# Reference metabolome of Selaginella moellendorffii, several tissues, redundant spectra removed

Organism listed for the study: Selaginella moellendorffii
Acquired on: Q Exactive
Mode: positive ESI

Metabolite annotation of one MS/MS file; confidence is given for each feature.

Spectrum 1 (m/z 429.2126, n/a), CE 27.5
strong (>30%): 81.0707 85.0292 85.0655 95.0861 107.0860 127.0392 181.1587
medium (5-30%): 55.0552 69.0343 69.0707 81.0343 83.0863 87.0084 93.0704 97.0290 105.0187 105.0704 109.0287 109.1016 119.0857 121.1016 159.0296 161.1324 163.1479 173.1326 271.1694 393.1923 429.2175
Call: Best ion formula, uncertain: C21H33O9+. Estimated probability 0.65.

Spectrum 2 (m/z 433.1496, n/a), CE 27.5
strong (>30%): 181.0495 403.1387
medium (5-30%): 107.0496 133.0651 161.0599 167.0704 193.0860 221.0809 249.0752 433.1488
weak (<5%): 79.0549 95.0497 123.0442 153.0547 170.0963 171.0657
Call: C22H25O9+; most likely C22H24O9 as [M+H]+. No structure assigned. Estimated probability 0.86.
Possible structures for C22H24O9 [M+H]+ (probability): 0.18 C=C(C(=O)c1cc(OC)c(O)c(OC)c1)C(CO)C(=O)c1cc(OC)c(O)c(OC)c1 | 0.09 COc1cc(C2OC(=O)C3C(c4cc(OC)c(O)c(OC)c4)OCC23)cc(OC)c1O (in silico) | 0.73 not listed

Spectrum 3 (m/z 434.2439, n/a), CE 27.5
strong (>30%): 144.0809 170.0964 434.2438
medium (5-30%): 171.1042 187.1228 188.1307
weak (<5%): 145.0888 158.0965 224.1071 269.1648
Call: Ion formula C26H32N3O3+; adduct and structure open. Estimated probability 0.95.

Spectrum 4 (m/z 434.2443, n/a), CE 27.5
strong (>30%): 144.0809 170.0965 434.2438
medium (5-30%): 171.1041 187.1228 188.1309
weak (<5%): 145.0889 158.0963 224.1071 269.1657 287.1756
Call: Ion formula C26H32N3O3+; adduct and structure open. Estimated probability 0.95.

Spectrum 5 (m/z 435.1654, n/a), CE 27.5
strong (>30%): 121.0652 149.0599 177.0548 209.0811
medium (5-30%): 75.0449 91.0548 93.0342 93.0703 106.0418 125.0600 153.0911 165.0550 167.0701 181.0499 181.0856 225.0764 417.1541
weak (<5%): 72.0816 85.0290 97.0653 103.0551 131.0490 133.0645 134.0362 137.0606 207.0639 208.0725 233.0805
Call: C22H27O9+; most likely C22H26O9 as [M+H]+. No structure assigned. Estimated probability 0.80.

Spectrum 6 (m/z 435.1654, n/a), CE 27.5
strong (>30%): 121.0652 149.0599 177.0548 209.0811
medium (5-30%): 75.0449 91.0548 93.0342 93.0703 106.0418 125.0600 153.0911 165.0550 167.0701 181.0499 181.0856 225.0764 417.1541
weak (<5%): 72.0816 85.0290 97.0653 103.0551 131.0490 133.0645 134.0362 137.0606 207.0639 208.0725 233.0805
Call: C22H27O9+; most likely C22H26O9 as [M+H]+. No structure assigned. Estimated probability 0.80.

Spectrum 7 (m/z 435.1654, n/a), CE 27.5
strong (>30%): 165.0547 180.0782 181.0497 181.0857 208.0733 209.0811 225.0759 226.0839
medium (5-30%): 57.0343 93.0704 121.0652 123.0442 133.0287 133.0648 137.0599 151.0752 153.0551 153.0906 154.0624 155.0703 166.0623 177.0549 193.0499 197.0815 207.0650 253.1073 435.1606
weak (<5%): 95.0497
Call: C22H27O9+; most likely C22H26O9 as [M+H]+. No structure assigned. Estimated probability 0.84.

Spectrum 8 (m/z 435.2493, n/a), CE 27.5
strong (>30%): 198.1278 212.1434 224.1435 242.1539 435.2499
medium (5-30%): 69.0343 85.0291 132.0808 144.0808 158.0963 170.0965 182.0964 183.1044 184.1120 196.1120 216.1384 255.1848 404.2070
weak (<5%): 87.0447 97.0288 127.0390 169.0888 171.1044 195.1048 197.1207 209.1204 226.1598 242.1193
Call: C23H35N2O6+; most likely C23H34N2O6 as [M+H]+. No structure assigned. Estimated probability 0.98.
Possible structures for C23H34N2O6 [M+H]+ (probability): 0.12 CC(=CCC12CCN(C)C1N(C)c1ccccc12)COC1OC(CO)C(O)C(O)C1O (in silico) | 0.88 not listed
